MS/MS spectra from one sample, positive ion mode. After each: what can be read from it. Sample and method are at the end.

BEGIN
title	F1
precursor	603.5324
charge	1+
m=55.0548 i=28 = C4H7+, m=67.0546 i=46 = C5H7+, m=69.0703 i=75 = C5H9+, m=81.0701 i=71 = C6H9+
m=83.0858 i=65 = C6H11+, m=95.0855 i=100 = C7H11+, m=97.1013 i=66 = C7H13+, m=109.1009 i=60 = C8H13+
m=121.1008 i=40 = C9H13+, m=603.5402 i=27 = precursor
END
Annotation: Ion C39H71O4+, likely [M+H-H2O]+ of C39H72O5; structure open. Likely class: Glycerolipids. RT = 1602 s

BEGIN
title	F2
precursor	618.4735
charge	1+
m=67.0546 i=9 = C5H7+, m=69.0702 i=16 = C5H9+, m=81.0701 i=16 = C6H9+, m=83.0857 i=16 = C6H11+
m=95.0856 i=20 = C7H11+, m=97.1012 i=13 = C7H13+, m=109.1010 i=11 = C8H13+, m=150.0213 i=8 = C4H8NO3S+
m=250.2519 i=68 = C17H32N+, m=332.2238 i=100 = C17H34NO3S+
END
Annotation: Composition C34H68NO6S+; not identified further. Likely class: Fatty Acyls. RT = 1603 s

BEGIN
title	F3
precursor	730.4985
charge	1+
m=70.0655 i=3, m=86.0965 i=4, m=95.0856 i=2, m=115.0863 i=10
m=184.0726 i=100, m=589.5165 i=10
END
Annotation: No annotation. RT = 1603 s

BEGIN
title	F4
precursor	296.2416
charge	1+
m=57.0703 i=13 = C4H9+, m=59.0497 i=100 = C3H7O+, m=69.0702 i=16 = C5H9+, m=81.0702 i=12 = C6H9+
m=83.0857 i=15 = C6H11+, m=95.0856 i=12 = C7H11+, m=97.1014 i=19 = C7H13+, m=111.1166 i=12 = C8H15+
m=117.0908 i=42 = C6H13O2+, m=251.1843 i=12 = C12H27O5+
END
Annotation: Ion C14H34NO5+, likely [M+NH4]+ of C14H30O5; structure open. Likely class: Organooxygen compounds. RT = 1604 s

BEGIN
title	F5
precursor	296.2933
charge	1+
m=57.0705 i=12 = C4H9+, m=59.0497 i=100 = C3H7O+, m=69.0703 i=14 = C5H9+, m=83.0856 i=17 = C6H11+
m=97.1011 i=18 = C7H13+, m=109.1010 i=11 = C8H13+, m=117.0907 i=44, m=251.1845 i=17
m=261.2565 i=15 = C19H33+, m=296.2944 i=18 = precursor
END
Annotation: Composition C19H38NO+; not identified further. RT = 1604 s

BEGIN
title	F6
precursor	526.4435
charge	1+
m=57.0702 i=7 = C4H9+, m=76.0395 i=100 = C2H6NO2+, m=95.0855 i=11 = C7H11+, m=97.1015 i=7 = C7H13+
m=109.1009 i=7 = C8H13+, m=121.1016 i=7 = C9H13+, m=123.1168 i=9 = C9H15+, m=298.2364 i=24 = C17H32NO3+
m=481.6696 i=8, m=509.1707 i=7
END
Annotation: Composition C31H60NO5+; not identified further. Likely class: Carboxylic acids and derivatives. RT = 1604 s

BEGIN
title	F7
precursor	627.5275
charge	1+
m=70.0655 i=7 = C4H8N+, m=84.0809 i=66 = C5H10N+, m=115.0864 i=20 = C5H11N2O+, m=129.1018 i=100 = C6H13N2O+
m=130.0858 i=22 = C6H12NO2+, m=147.1122 i=26 = C6H15N2O2+, m=351.2994 i=11 = C21H39N2O2+, m=369.3096 i=41 = C21H41N2O3+
m=383.3251 i=32 = C22H43N2O3+, m=627.5281 i=16 = precursor
END
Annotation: Ion C36H71N2O6+, likely [M+H]+ of C36H70N2O6; structure open. Likely class: Carboxylic acids and derivatives. RT = 1605 s

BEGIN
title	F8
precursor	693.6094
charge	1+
m=84.0810 i=22 = C5H10N+, m=115.0863 i=21 = C5H11N2O+, m=116.0704 i=13 = C5H10NO2+, m=129.1018 i=100 = C6H13N2O+
m=147.1122 i=12 = C6H15N2O2+, m=393.3456 i=12 = C24H45N2O2+, m=411.3563 i=19 = C24H47N2O3+, m=419.3608 i=9 = C26H47N2O2+
m=437.3723 i=17 = C26H49N2O3+, m=693.6082 i=24 = precursor
END
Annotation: Ion C42H81N2O5+, likely [M+H]+ of C42H80N2O5; structure open. Likely class: Carboxylic acids and derivatives. RT = 1605 s.
Possible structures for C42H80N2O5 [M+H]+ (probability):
- 0.07 CCCCCCCCC=CCCCCCCCC(=O)OC(CCCCCCCCCCCCCCC)CC(=O)NC(CCCCN)C(=O)O (in silico)
- 0.03 CCCCCCCCCCCCCCCC(CC(=O)NC(CCCN)C(=O)O)OC(=O)CCCCCCCCCC1CC1CCCCCC
- 0.90 none of these

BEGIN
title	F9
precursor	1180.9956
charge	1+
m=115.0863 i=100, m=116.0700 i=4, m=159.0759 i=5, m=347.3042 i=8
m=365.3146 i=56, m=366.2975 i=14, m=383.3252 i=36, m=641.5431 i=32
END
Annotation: No annotation. RT = 1605 s

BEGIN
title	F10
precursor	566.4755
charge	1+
m=76.0396 i=100 = C2H6NO2+, m=81.0703 i=22 = C6H9+, m=83.0856 i=11 = C6H11+, m=95.0856 i=24 = C7H11+
m=109.1012 i=18 = C8H13+, m=121.1010 i=13 = C9H13+, m=135.1160 i=15 = C10H15+, m=231.2097 i=14 = C17H27+
m=249.2210 i=18 = C17H29O+, m=324.2519 i=18 = C19H34NO3+
END
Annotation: Composition C34H64NO5+; not identified further. Likely class: Carboxylic acids and derivatives. RT = 1606 s

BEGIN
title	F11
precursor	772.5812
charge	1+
m=58.0657 i=33 = C3H8N+, m=67.0546 i=13 = C5H7+, m=69.0703 i=21 = C5H9+, m=81.0701 i=24 = C6H9+
m=83.0857 i=24 = C6H11+, m=95.0856 i=34 = C7H11+, m=97.1012 i=20 = C7H13+, m=109.1010 i=21 = C8H13+
m=265.2515 i=14 = C18H33O+, m=617.5475 i=100 = C40H73O4+
END
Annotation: [M+H]+ of PE 38:2, C43H82NO8P. RT = 1606 s

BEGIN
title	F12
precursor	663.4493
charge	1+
m=57.0699 i=3, m=70.0655 i=2, m=115.0864 i=8, m=137.0681 i=3
m=439.2017 i=12 = C26H32O4P+, m=495.2639 i=56 = C30H40O4P+, m=522.4591 i=3, m=551.3262 i=100 = C34H48O4P+
m=607.3884 i=44 = C38H56O4P+, m=663.4421 i=7
END
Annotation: Putatively Tris(2,4-di-tert-butylphenyl)phosphate (C42H63O4P, [M+H]+): CC(C)(C)c1ccc(OP(=O)(Oc2ccc(C(C)(C)C)cc2C(C)(C)C)Oc2ccc(C(C)(C)C)cc2C(C)(C)C)c(C(C)(C)C)c1. Class: Organic acids and derivatives > Organic phosphoric acids and derivatives. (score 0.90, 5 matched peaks). RT = 1607 s

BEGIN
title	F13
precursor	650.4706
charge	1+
m=57.0704 i=12 = C4H9+, m=71.0859 i=13 = C5H11+, m=81.0701 i=18 = C6H9+, m=83.0857 i=13 = C6H11+
m=95.0856 i=22 = C7H11+, m=97.1012 i=20 = C7H13+, m=109.1010 i=14 = C8H13+, m=111.1167 i=13 = C8H15+
m=123.1165 i=13 = C9H15+, m=509.4547 i=100 = C32H61O4+
END
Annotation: Composition C34H69NO8P+; not identified further. Likely class: Glycerophospholipids. RT = 1607 s

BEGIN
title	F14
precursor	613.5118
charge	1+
m=70.0655 i=19 = C4H8N+, m=115.0864 i=100 = C5H11N2O+, m=116.0704 i=9 = C5H10NO2+, m=133.0967 i=4 = C5H13N2O2+
m=159.0759 i=4, m=319.2729 i=8 = C20H35N2O+, m=337.2835 i=17 = C20H37N2O2+, m=338.2675 i=11 = C20H36NO3+
m=351.2997 i=3, m=355.2940 i=8 = C20H39N2O3+
END
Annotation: Ion C35H69N2O6+, likely [M+H]+ of C35H68N2O6; structure open. Likely class: Carboxylic acids and derivatives. RT = 1608 s.
Possible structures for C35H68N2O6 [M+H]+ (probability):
- 0.13 CC(C)CCCCCCCCCC(O)CC(=O)OC(CCCCCCCCCC(C)C)CC(=O)NC(CCCN)C(=O)O (in silico)
- 0.87 none of these

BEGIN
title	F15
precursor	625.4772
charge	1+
m=70.0655 i=26 = C4H8N+, m=115.0864 i=100 = C5H11N2O+, m=116.0704 i=7 = C5H10NO2+, m=133.0967 i=3
m=347.3040 i=8 = C22H39N2O+, m=357.3098 i=3, m=365.3146 i=18 = C22H41N2O2+, m=366.2990 i=8 = C22H40NO3+
m=383.3250 i=9 = C22H43N2O3+, m=405.3475 i=4
END
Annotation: Ion C35H65N2O7+, likely [M+H]+ of C35H64N2O7; structure open. Likely class: Carboxylic acids and derivatives. RT = 1608 s

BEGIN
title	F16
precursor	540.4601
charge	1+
m=69.0702 i=9 = C5H9+, m=76.0396 i=100 = C2H6NO2+, m=83.0857 i=12 = C6H11+, m=97.1012 i=9 = C7H13+
m=121.1007 i=12 = C9H13+, m=123.1165 i=9 = C9H15+, m=135.1163 i=11 = C10H15+, m=205.1942 i=18 = C15H25+
m=223.2046 i=27 = C15H27O+, m=298.2363 i=43 = C17H32NO3+
END
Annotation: Composition C32H62NO5+; not identified further. Likely class: Carboxylic acids and derivatives. RT = 1609 s

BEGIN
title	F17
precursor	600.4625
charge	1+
m=81.0702 i=3, m=83.0858 i=3, m=95.0854 i=3, m=97.1012 i=3
m=121.1010 i=2, m=124.0061 i=3, m=135.1162 i=2, m=150.0213 i=10 = C4H8NO3S+
m=250.2519 i=73 = C17H32N+, m=332.2238 i=100 = C17H34NO3S+
END
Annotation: Composition C34H66NO5S+; not identified further. Likely class: Fatty Acyls. RT = 1609 s.
Possible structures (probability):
- 0.19 Flavocristamide A, CC(C)CCCCCCCCCC=CC(O)C(CS(=O)(=O)O)NC(=O)CC(O)CCCCCCCCCCCC(C)C as [M+H-H2O]+
- 0.05 CCCCCCCC=CCCCCCCCC(=O)NC(CS(=O)(=O)O)C(O)C=CCCCCCCCCCCCC as [M+H]+
- 0.76 none of these

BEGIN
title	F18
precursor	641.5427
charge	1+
m=70.0655 i=17 = C4H8N+, m=115.0864 i=100 = C5H11N2O+, m=116.0704 i=8 = C5H10NO2+, m=133.0967 i=4
m=159.0757 i=4, m=347.3041 i=10 = C22H39N2O+, m=365.3146 i=21 = C22H41N2O2+, m=366.2985 i=12 = C22H40NO3+
m=383.3250 i=9 = C22H43N2O3+, m=641.5420 i=3 = precursor
END
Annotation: Ion C37H73N2O6+, likely [M+H]+ of C37H72N2O6; structure open. RT = 1610 s.
Possible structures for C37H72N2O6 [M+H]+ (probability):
- 0.12 CC(C)CCCCCCCCCCCC(CC(=O)NC(CCCN)C(=O)O)OC(=O)CC(O)CCCCCCCCCC(C)C (in silico)
- 0.04 CC(C)CCCCCCCCCCCC(O)CC(=O)NC(CCCN)C(=O)OC(CCCCCCCCCC(C)C)CC(=O)O (in silico)
- 0.84 none of these

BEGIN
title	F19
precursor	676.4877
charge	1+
m=67.0546 i=7 = C5H7+, m=69.0702 i=7 = C5H9+, m=81.0701 i=13 = C6H9+, m=83.0858 i=7 = C6H11+
m=95.0855 i=17 = C7H11+, m=97.1009 i=8 = C7H13+, m=109.1011 i=7 = C8H13+, m=123.1166 i=9 = C9H15+
m=184.0726 i=100 = C5H15NO4P+, m=535.4708 i=43 = C34H63O4+
END
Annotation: Composition C36H71NO8P+; not identified further. Likely class: Glycerophospholipids. RT = 1611 s

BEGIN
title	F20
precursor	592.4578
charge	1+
m=57.0704 i=9 = C4H9+, m=69.0702 i=8 = C5H9+, m=81.0701 i=9 = C6H9+, m=83.0857 i=8 = C6H11+
m=95.0856 i=13 = C7H11+, m=109.1010 i=10 = C8H13+, m=124.0059 i=23 = C2H6NO3S+, m=334.2393 i=100 = C17H36NO3S+
m=352.2498 i=42 = C17H38NO4S+, m=556.4363 i=11 = C32H62NO4S+
END
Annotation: Ion C32H66NO6S+, likely [M+H]+ of C32H65NO6S; structure open. RT = 1612 s.
Possible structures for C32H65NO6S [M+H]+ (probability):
- 0.23 CC(C)CCCCCCCCCCCC(O)C(CS(=O)(=O)O)NC(=O)C(O)CCCCCCCCCCC(C)C
- 0.03 CCCCCCCCCCCCCCC(O)C(CS(=O)(=O)O)NC(=O)C(O)CCCCCCCCCCCCC
- 0.74 none of these

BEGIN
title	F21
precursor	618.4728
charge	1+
m=67.0546 i=8 = C5H7+, m=69.0703 i=15 = C5H9+, m=81.0701 i=15 = C6H9+, m=83.0857 i=14 = C6H11+
m=95.0856 i=21 = C7H11+, m=97.1012 i=11 = C7H13+, m=109.1010 i=11 = C8H13+, m=150.0212 i=9 = C4H8NO3S+
m=250.2518 i=67 = C17H32N+, m=332.2238 i=100 = C17H34NO3S+
END
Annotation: Composition C34H68NO6S+; not identified further. RT = 1613 s

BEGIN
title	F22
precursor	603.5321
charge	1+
m=67.0547 i=41 = C5H7+, m=69.0702 i=68 = C5H9+, m=81.0701 i=75 = C6H9+, m=83.0857 i=70 = C6H11+
m=95.0856 i=100 = C7H11+, m=97.1011 i=53 = C7H13+, m=109.1011 i=51 = C8H13+, m=121.1009 i=38 = C9H13+
m=135.1161 i=33 = C10H15+, m=603.5352 i=28 = precursor
END
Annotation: Ion C39H71O4+, likely [M+H-H2O]+ of C39H72O5; structure open. RT = 1613 s

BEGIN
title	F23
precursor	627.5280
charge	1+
m=70.0655 i=13 = C4H8N+, m=84.0809 i=64 = C5H10N+, m=115.0863 i=32 = C5H11N2O+, m=129.1018 i=100 = C6H13N2O+
m=130.0858 i=22 = C6H12NO2+, m=147.1121 i=25 = C6H15N2O2+, m=351.2993 i=14 = C21H39N2O2+, m=369.3094 i=41 = C21H41N2O3+
m=383.3253 i=29 = C22H43N2O3+, m=627.5275 i=15 = precursor
END
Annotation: Ion C36H71N2O6+, likely [M+H]+ of C36H70N2O6; structure open. Likely class: Carboxylic acids and derivatives. RT = 1615 s

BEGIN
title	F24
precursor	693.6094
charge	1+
m=70.0655 i=12 = C4H8N+, m=84.0809 i=23 = C5H10N+, m=115.0864 i=23 = C5H11N2O+, m=116.0703 i=14 = C5H10NO2+
m=129.1018 i=100 = C6H13N2O+, m=147.1121 i=11 = C6H15N2O2+, m=393.3454 i=13 = C24H45N2O2+, m=411.3562 i=21 = C24H47N2O3+
m=437.3717 i=20 = C26H49N2O3+, m=693.6094 i=23 = precursor
END
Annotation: Ion C42H81N2O5+, likely [M+H]+ of C42H80N2O5; structure open. RT = 1616 s.
Possible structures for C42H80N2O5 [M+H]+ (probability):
- 0.07 CCCCCCCCC=CCCCCCCCC(=O)OC(CCCCCCCCCCCCCCC)CC(=O)NC(CCCCN)C(=O)O (in silico)
- 0.03 CCCCCCCCCCCCCCCC(CC(=O)NC(CCCN)C(=O)O)OC(=O)CCCCCCCCCC1CC1CCCCCC
- 0.90 none of these

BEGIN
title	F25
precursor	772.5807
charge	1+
m=58.0657 i=33 = C3H8N+, m=69.0702 i=21 = C5H9+, m=81.0701 i=25 = C6H9+, m=83.0857 i=23 = C6H11+
m=95.0856 i=37 = C7H11+, m=97.1012 i=20 = C7H13+, m=109.1010 i=21 = C8H13+, m=121.1008 i=14 = C9H13+
m=265.2513 i=13 = C18H33O+, m=617.5475 i=100 = C40H73O4+
END
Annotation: [M+H]+ of PE 38:2, C43H82NO8P. RT = 1616 s

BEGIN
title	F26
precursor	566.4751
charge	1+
m=76.0396 i=100 = C2H6NO2+, m=81.0700 i=17 = C6H9+, m=83.0858 i=13 = C6H11+, m=95.0855 i=23 = C7H11+
m=109.1012 i=23 = C8H13+, m=135.1161 i=11 = C10H15+, m=231.2104 i=11 = C17H27+, m=249.2198 i=16 = C17H29O+
m=278.2468 i=11 = C18H32NO+, m=324.2515 i=15 = C19H34NO3+
END
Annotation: Composition C34H64NO5+; not identified further. Likely class: Carboxylic acids and derivatives. RT = 1616 s

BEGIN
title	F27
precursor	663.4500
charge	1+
m=115.0892 i=5, m=137.0712 i=2, m=439.2018 i=13 = C26H32O4P+, m=495.2639 i=59 = C30H40O4P+
m=522.4586 i=3, m=551.3264 i=100 = C34H48O4P+, m=607.3884 i=45 = C38H56O4P+, m=663.4430 i=7
END
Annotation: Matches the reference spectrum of Tris(2,4-di-tert-butylphenyl)phosphate. Formula C42H63O4P, ion [M+H]+, structure c1c(C(C)(C)C)ccc(OP(=O)(Oc2ccc(C(C)(C)C)cc2C(C)(C)C)Oc2ccc(C(C)(C)C)cc2C(C)(C)C)c1C(C)(C)C. Class: Organic acids and derivatives / Organic phosphoric acids and derivatives. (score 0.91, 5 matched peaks). RT = 1617 s

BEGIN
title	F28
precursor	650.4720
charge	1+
m=57.0704 i=14 = C4H9+, m=69.0703 i=12 = C5H9+, m=71.0859 i=13 = C5H11+, m=81.0701 i=19 = C6H9+
m=83.0857 i=14 = C6H11+, m=95.0856 i=23 = C7H11+, m=97.1012 i=18 = C7H13+, m=109.1011 i=15 = C8H13+
m=111.1167 i=14 = C8H15+, m=509.4547 i=100 = C32H61O4+
END
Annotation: Composition C34H69NO8P+; not identified further. Likely class: Glycerophospholipids. RT = 1618 s

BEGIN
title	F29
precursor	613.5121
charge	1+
m=70.0655 i=17 = C4H8N+, m=115.0863 i=100 = C5H11N2O+, m=116.0703 i=8 = C5H10NO2+, m=133.0966 i=4
m=159.0756 i=4, m=319.2728 i=7 = C20H35N2O+, m=337.2832 i=14 = C20H37N2O2+, m=338.2672 i=10 = C20H36NO3+
m=351.2988 i=5 = C21H39N2O2+, m=355.2938 i=7 = C20H39N2O3+
END
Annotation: Ion C35H69N2O6+, likely [M+H]+ of C35H68N2O6; structure open. Likely class: Carboxylic acids and derivatives. RT = 1618 s.
Possible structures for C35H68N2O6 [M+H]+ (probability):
- 0.13 CC(C)CCCCCCCCCC(O)CC(=O)OC(CCCCCCCCCC(C)C)CC(=O)NC(CCCN)C(=O)O (in silico)
- 0.87 none of these

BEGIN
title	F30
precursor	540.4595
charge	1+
m=69.0703 i=7 = C5H9+, m=76.0396 i=100 = C2H6NO2+, m=83.0857 i=11 = C6H11+, m=97.1012 i=9 = C7H13+
m=121.1009 i=12 = C9H13+, m=123.1163 i=8 = C9H15+, m=135.1164 i=10 = C10H15+, m=205.1944 i=15 = C15H25+
m=223.2047 i=25 = C15H27O+, m=298.2361 i=39 = C17H32NO3+
END
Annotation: Composition C32H62NO5+; not identified further. Likely class: Carboxylic acids and derivatives. RT = 1619 s

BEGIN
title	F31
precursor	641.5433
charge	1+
m=70.0655 i=20 = C4H8N+, m=115.0864 i=100 = C5H11N2O+, m=116.0704 i=7 = C5H10NO2+, m=133.0967 i=3
m=141.0653 i=2, m=159.0758 i=4 = C6H11N2O3+, m=347.3041 i=9 = C22H39N2O+, m=365.3146 i=22 = C22H41N2O2+
m=366.2984 i=15 = C22H40NO3+, m=383.3251 i=10 = C22H43N2O3+
END
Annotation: Ion C37H73N2O6+, likely [M+H]+ of C37H72N2O6; structure open. RT = 1620 s.
Possible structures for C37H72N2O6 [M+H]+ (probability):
- 0.12 CC(C)CCCCCCCCCCCC(CC(=O)NC(CCCN)C(=O)O)OC(=O)CC(O)CCCCCCCCCC(C)C (in silico)
- 0.04 CC(C)CCCCCCCCCCCC(O)CC(=O)NC(CCCN)C(=O)OC(CCCCCCCCCC(C)C)CC(=O)O (in silico)
- 0.84 none of these

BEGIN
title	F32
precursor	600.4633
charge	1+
m=83.0857 i=3, m=95.0856 i=2, m=97.1011 i=3, m=121.1008 i=2
m=124.0061 i=3, m=135.1162 i=2, m=150.0212 i=10 = C4H8NO3S+, m=250.2519 i=74 = C17H32N+
m=268.2620 i=2, m=332.2238 i=100 = C17H34NO3S+
END
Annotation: Composition C34H66NO5S+; not identified further. Likely class: Fatty Acyls. RT = 1620 s.
Possible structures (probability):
- 0.19 Flavocristamide A, CC(C)CCCCCCCCCC=CC(O)C(CS(=O)(=O)O)NC(=O)CC(O)CCCCCCCCCCCC(C)C as [M+H-H2O]+
- 0.05 CCCCCCCC=CCCCCCCCC(=O)NC(CS(=O)(=O)O)C(O)C=CCCCCCCCCCCCC as [M+H]+
- 0.76 none of these

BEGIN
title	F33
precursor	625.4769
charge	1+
m=70.0655 i=29 = C4H8N+, m=115.0864 i=100 = C5H11N2O+, m=116.0704 i=5 = C5H10NO2+, m=133.0966 i=3
m=347.3044 i=7 = C22H39N2O+, m=357.3091 i=4, m=365.3143 i=13 = C22H41N2O2+, m=366.2982 i=7 = C22H40NO3+
m=383.3250 i=8 = C22H43N2O3+, m=405.3470 i=3
END
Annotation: Ion C35H65N2O7+, likely [M+H]+ of C35H64N2O7; structure open. Likely class: Carboxylic acids and derivatives. RT = 1620 s

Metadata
Organism or sample type: Postechiella marina
Mass spectrometer: Q Exactive Plus
Study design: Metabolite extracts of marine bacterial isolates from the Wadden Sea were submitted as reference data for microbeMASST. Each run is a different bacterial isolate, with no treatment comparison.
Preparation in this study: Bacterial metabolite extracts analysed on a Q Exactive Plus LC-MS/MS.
Setting: Wadden Sea isolate
Material: bacterial metabolite extract
Dataset: microbeMASST submission MPI Bremen
